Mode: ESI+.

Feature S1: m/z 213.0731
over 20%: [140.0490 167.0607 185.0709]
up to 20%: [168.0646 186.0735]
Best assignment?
No confident match or formula. tR 2.9 min.

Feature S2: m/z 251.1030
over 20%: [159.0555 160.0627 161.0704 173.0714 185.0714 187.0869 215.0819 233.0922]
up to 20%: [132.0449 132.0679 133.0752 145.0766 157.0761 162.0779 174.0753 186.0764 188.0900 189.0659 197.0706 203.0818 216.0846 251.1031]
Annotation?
Ion C12H15N2O4+, likely [M+H]+ of C12H14N2O4; structure open. tR 2.9 min.
Possible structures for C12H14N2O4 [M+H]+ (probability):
18% 2-(furan-2-yl)-5-(2S,3S,4-trihydroxybutyl)pyrazine, OCC(O)C(O)Cc1cnc(-c2ccco2)cn1
12% 2-(furan-2-yl)-6-(2S,3S,4-trihydroxybutyl)pyrazine, OCC(O)C(O)Cc1cncc(-c2ccco2)n1
5% OCC(O)C(O)C(O)c1cnc2ccccc2n1
65% none of these
Assigned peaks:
m/z 251.1031 precursor
m/z 233.0922 C12H13N2O3+
m/z 215.0819 C12H11N2O2+
m/z 203.0818 C11H11N2O2+
m/z 197.0706 C12H9N2O+
m/z 189.0659 C10H9N2O2+
m/z 187.0869 C11H11N2O+
m/z 185.0714 C11H9N2O+
m/z 173.0714 C10H9N2O+
m/z 161.0704 C9H9N2O+
m/z 160.0627 C9H8N2O+•
m/z 159.0555 C9H7N2O+
m/z 157.0761 C10H9N2+
m/z 145.0766 C9H9N2+
m/z 133.0752 C8H9N2+
m/z 132.0679 C8H8N2+•
m/z 132.0449 C8H6NO+

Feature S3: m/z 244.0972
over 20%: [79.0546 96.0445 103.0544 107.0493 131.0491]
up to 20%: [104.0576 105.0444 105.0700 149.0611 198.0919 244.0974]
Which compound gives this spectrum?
Ion formula C14H14NO3+; adduct and structure open. tR 2.7 min.
Possible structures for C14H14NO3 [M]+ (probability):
30% 2-(3-hydroxypyridin-1-ium-1-yl)-3-phenylpropanoate, O=C(O)C(Cc1ccccc1)[n+]1cccc(O)c1
70% none of these
Assigned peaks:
m/z 244.0974 precursor
m/z 198.0919 C13H12NO+
m/z 131.0491 C9H7O+
m/z 107.0493 C7H7O+
m/z 105.0700 C8H9+
m/z 103.0544 C8H7+
m/z 96.0445 C5H6NO+
m/z 79.0546 C6H7+

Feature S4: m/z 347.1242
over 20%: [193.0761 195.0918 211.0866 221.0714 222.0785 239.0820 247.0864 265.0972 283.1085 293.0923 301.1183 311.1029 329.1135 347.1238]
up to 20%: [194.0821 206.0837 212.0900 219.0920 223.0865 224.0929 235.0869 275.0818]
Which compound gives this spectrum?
Ion C17H19N2O6+, likely [M+H]+ of C17H18N2O6; structure open. tR 2.7 min.
Possible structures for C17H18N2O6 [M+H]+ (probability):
14% O=C(O)c1cc2c([nH]c3ccccc32)c(C(O)CC(O)C(O)CO)n1 (in silico)
86% none of these
Assigned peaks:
m/z 347.1238 precursor
m/z 329.1135 C17H17N2O5+
m/z 311.1029 C17H15N2O4+
m/z 301.1183 C16H17N2O4+
m/z 293.0923 C17H13N2O3+
m/z 283.1085 C16H15N2O3+
m/z 275.0818 C17H11N2O2+
m/z 265.0972 C16H13N2O2+
m/z 247.0864 C16H11N2O+
m/z 239.0820 C14H11N2O2+
m/z 235.0869 C15H11N2O+
m/z 223.0865 C14H11N2O+
m/z 222.0785 C14H10N2O+•
m/z 221.0714 C14H9N2O+
m/z 219.0920 C15H11N2+
m/z 211.0866 C13H11N2O+
m/z 206.0837 C14H10N2+•
m/z 195.0918 C13H11N2+
m/z 193.0761 C13H9N2+

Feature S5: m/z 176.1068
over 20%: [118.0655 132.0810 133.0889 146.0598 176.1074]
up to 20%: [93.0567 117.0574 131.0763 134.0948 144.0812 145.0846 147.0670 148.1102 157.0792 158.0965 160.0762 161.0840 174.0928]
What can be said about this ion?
Ion C11H14NO+, likely [M+H]+ of C11H13NO; structure open. tR 2.4 min.
Assigned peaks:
m/z 176.1074 precursor
m/z 161.0840 C10H11NO+•
m/z 160.0762 C10H10NO+
m/z 158.0965 C11H12N+
m/z 146.0598 C9H8NO+
m/z 144.0812 C10H10N+
m/z 132.0810 C9H10N+
m/z 118.0655 C8H8N+

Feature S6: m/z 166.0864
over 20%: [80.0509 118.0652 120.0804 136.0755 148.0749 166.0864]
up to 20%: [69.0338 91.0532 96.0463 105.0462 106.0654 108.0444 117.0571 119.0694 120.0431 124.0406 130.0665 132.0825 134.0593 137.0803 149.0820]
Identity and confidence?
Ion formula C9H12NO2+; adduct and structure open. May be an in-source fragment. tR 2.5 min.
Assigned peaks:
m/z 166.0864 precursor
m/z 148.0749 C9H10NO+
m/z 136.0755 C8H10NO+
m/z 134.0593 C8H8NO+
m/z 120.0804 C8H10N+
m/z 118.0652 C8H8N+
m/z 108.0444 C6H6NO+
m/z 106.0654 C7H8N+
m/z 69.0338 C4H5O+

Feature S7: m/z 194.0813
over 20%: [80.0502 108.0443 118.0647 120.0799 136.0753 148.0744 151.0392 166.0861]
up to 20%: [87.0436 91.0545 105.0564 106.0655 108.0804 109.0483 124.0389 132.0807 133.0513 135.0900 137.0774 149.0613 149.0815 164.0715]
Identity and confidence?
Ion formula C10H12NO3+; adduct and structure open. tR 2.4 min.
Assigned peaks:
m/z 166.0861 C9H12NO2+
m/z 164.0715 C9H10NO2+
m/z 151.0392 C8H7O3+
m/z 136.0753 C8H10NO+
m/z 132.0807 C9H10N+
m/z 124.0389 C6H6NO2+
m/z 120.0799 C8H10N+
m/z 118.0647 C8H8N+
m/z 108.0804 C7H10N+
m/z 108.0443 C6H6NO+
m/z 106.0655 C7H8N+
m/z 91.0545 C7H7+
m/z 87.0436 C4H7O2+
m/z 80.0502 C5H6N+

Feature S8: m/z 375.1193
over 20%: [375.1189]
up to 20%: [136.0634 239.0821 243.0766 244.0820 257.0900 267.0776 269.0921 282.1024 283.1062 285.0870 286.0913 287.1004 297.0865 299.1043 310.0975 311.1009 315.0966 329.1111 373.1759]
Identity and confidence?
No confident match or formula. tR 2.7 min.

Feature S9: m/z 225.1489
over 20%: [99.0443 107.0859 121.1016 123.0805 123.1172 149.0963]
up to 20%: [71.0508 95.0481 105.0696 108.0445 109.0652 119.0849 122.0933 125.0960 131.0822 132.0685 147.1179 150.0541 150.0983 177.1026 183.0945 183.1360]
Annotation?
Ion formula C13H21O3+; adduct and structure open. tR 2.9 min.
Possible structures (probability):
30% CC(=O)C=CC1(O)C(C)(C)CC(O)CC1(C)O as [M+H-H2O]+
6% grasshopper ketone, CC(=O)C=C=C1C(C)(C)CC(O)CC1(C)O as [M+H]+
64% none of these
Assigned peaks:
m/z 149.0963 C10H13O+
m/z 147.1179 C11H15+
m/z 125.0960 C8H13O+
m/z 123.1172 C9H15+
m/z 123.0805 C8H11O+
m/z 121.1016 C9H13+
m/z 119.0849 C9H11+
m/z 109.0652 C7H9O+
m/z 107.0859 C8H11+
m/z 105.0696 C8H9+
m/z 99.0443 C5H7O2+

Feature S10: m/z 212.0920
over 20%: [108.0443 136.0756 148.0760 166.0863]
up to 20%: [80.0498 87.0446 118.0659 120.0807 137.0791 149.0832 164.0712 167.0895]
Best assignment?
Ion C10H14NO4+, likely [M+H]+ of C10H13NO4; structure open. tR 2.5 min.
Possible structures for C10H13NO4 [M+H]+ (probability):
33% 4-[2-formyl-5-(hydroxymethyl)pyrrol-1-yl]butanoic acid, O=Cc1ccc(CO)n1CCCC(=O)O
4% 2-[2-formyl-5-(hydroxymethyl)pyrrol-1-yl]butanoic acid, CCC(C(=O)O)n1c(C=O)ccc1CO
63% none of these
Assigned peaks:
m/z 166.0863 C9H12NO2+
m/z 164.0712 C9H10NO2+
m/z 148.0760 C9H10NO+
m/z 136.0756 C8H10NO+
m/z 120.0807 C8H10N+
m/z 118.0659 C8H8N+
m/z 108.0443 C6H6NO+
m/z 87.0446 C4H7O2+
m/z 80.0498 C5H6N+

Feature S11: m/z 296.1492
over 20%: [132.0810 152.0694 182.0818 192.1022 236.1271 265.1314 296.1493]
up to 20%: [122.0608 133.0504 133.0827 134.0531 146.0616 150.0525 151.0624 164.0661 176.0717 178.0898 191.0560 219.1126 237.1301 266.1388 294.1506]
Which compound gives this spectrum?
Ion formula C15H22NO5+; adduct and structure open. tR 2.6 min.
Assigned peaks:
m/z 296.1493 precursor
m/z 266.1388 C14H20NO4+
m/z 265.1314 C14H19NO4+•
m/z 192.1022 C11H14NO2+
m/z 182.0818 C9H12NO3+
m/z 151.0624 C8H9NO2+•
m/z 133.0504 C5H9O4+
m/z 132.0810 C9H10N+
m/z 122.0608 C7H8NO+

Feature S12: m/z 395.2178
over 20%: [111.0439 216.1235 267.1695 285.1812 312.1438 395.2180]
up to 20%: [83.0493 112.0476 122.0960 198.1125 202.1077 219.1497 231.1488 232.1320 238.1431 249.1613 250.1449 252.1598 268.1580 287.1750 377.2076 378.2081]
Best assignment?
Ion C20H31N2O6+, likely [M+H]+ of C20H30N2O6; structure open. tR 2.9 min.
Assigned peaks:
m/z 395.2180 precursor
m/z 377.2076 C20H29N2O5+
m/z 312.1438 C15H22NO6+
m/z 287.1750 C17H23N2O2+
m/z 285.1812 C14H25N2O4+
m/z 267.1695 C14H23N2O3+
m/z 252.1598 C14H22NO3+
m/z 238.1431 C13H20NO3+
m/z 231.1488 C14H19N2O+
m/z 219.1497 C13H19N2O+
m/z 216.1235 C10H18NO4+
m/z 202.1077 C9H16NO4+
m/z 198.1125 C10H16NO3+
m/z 122.0960 C8H12N+
m/z 111.0439 C6H7O2+
m/z 83.0493 C5H7O+

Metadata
Source given for the study: food metagenome
Acquired on: maXis
Sample metadata: food category: food_source_plant; extract: ethanol-water (19:1); setting: solid material, frozen; material: paprika_ground; method: C18 reverse phase UHPLC, ESI positive, Bruker maXis impact HD
Dataset: GFOP - Food - Beverage - Data set 1
